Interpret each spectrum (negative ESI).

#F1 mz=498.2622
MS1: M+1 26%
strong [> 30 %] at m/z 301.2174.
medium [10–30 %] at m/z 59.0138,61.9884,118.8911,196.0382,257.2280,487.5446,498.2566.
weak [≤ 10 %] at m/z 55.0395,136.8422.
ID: Fragments: 301.2174 C20H29O2-, 257.2280 C19H29-, 196.0382 C5H11NO5P-. Level 3: LPE 20:5 | C25H42NO7P | [M-H]-. It comes off at 1.9 min. Energy setting: 30.

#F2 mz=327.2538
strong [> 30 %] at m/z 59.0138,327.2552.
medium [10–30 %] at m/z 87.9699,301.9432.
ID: Composition C19H35O4-; not identified further. (p = 0.93). It comes off at 2.0 min. Energy setting: 30.

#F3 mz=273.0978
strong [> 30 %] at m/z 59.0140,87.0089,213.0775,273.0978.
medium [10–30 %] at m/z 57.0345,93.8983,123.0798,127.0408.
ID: Assigned ions: 213.0775 C10H13O5-, 59.0140 C2H3O2-. Composition C12H17O7-; not identified further. (p = 0.99). It comes off at 1.9 min. Energy setting: 30.

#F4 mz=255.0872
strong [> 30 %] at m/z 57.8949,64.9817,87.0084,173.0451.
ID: Main product ions: 173.0451 C7H9O5-, 87.0084 C3H3O3-. Composition C12H15O6-; not identified further. (p = 0.94). It comes off at 1.9 min. Energy setting: 30.

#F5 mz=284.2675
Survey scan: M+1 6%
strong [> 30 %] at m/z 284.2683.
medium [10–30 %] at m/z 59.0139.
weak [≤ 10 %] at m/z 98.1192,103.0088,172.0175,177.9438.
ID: Unassigned. It comes off at 1.9 min. Energy setting: 30.

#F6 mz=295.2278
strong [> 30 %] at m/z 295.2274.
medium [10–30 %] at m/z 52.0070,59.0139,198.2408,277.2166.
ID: Main product ions: 277.2166 C18H29O2-, 59.0139 C2H3O2-. Composition C18H31O3-; not identified further. (p = 0.98). It comes off at 2.0 min. Energy setting: 30.

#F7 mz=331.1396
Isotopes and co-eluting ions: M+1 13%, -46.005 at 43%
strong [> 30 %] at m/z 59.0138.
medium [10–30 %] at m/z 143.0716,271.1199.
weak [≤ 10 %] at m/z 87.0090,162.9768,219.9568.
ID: Composition C15H23O8-; not identified further. (p = 0.99). It comes off at 1.9 min. Energy setting: 30.

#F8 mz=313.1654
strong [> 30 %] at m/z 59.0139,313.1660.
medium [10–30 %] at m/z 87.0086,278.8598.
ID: Composition C16H25O6-; not identified further. (p = 0.90). It comes off at 2.0 min. Energy setting: 30.

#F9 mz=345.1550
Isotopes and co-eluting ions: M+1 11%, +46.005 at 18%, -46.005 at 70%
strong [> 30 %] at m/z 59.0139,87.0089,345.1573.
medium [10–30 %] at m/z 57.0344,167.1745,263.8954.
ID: Composition C16H25O8-; not identified further. (p = 0.93). It comes off at 1.9 min. Energy setting: 30.

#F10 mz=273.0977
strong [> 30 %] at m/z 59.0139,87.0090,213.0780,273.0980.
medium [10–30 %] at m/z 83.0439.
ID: Composition C12H17O7-; not identified further. (p = 0.99). It comes off at 2.0 min. Energy setting: 30.

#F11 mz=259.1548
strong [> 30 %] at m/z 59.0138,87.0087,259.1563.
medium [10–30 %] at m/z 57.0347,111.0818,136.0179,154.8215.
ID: Assigned ions: 111.0818 C7H11O-, 87.0087 C3H3O3-, 59.0138 C2H3O2-, 57.0347 C3H5O-. Composition C13H23O5-; not identified further. (p = 1.00). It comes off at 2.0 min. Energy setting: 30.

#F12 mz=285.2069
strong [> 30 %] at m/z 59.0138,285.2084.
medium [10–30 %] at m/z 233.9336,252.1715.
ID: Composition C16H29O4-; not identified further. (p = 0.94). It comes off at 1.9 min. Energy setting: 30.

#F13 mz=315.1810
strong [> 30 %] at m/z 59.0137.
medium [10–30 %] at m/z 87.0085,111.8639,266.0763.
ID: Composition C16H27O6-; not identified further. (p = 0.90). It comes off at 2.0 min. Energy setting: 30.

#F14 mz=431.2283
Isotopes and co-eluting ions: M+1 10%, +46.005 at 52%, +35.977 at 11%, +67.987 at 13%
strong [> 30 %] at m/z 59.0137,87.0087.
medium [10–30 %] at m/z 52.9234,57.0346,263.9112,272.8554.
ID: Composition C21H35O9-; not identified further. (p = 1.00). It comes off at 1.9 min. Energy setting: 30.

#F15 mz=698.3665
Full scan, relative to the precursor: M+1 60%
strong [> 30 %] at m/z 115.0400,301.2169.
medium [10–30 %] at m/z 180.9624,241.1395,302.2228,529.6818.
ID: Unassigned. It comes off at 1.9 min. Energy setting: 30.

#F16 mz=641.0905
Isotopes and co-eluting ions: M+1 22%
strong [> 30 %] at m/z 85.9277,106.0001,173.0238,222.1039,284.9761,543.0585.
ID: No confident match or formula. It comes off at 2.0 min. Energy setting: 30.

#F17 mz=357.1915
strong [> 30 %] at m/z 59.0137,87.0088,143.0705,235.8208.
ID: Composition C18H29O7-; not identified further. (p = 0.92). It comes off at 1.9 min. Energy setting: 30.

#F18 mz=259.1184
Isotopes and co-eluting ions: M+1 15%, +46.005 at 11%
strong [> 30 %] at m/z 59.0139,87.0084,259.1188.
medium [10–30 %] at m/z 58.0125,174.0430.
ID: Fragments: 87.0084 C3H3O3-, 59.0139 C2H3O2-. Composition C12H19O6-; not identified further. (p = 0.92). It comes off at 2.0 min. Energy setting: 30.
Candidates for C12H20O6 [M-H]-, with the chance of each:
  8-[(2S,4S)-2,4-dihydroxy-3-oxooxolan-2-yl]octanoic acid, O=C(O)CCCCCCCC1(O)OCC(O)C1=O: 18%
  2-heptyl-1,3-dioxolane-4,5-dicarboxylic acid, CCCCCCCC1OC(C(=O)O)C(C(=O)O)O1: 3%
  other: 79%

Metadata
Organism: Caenorhabditis elegans
Acquired on: Thermo Orbitrap ID-X Tribrid
Preparation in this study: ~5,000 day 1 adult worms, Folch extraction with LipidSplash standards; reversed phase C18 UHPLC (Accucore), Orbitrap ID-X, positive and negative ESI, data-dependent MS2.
Method: negative mode lipidomics, C18
Medium: NGM plates with OP50, 51 mM NaCl
Time: day 1 adult
Genotype: osm-8(dr170) mutant
Material: whole worms (day 1 adults)
Project: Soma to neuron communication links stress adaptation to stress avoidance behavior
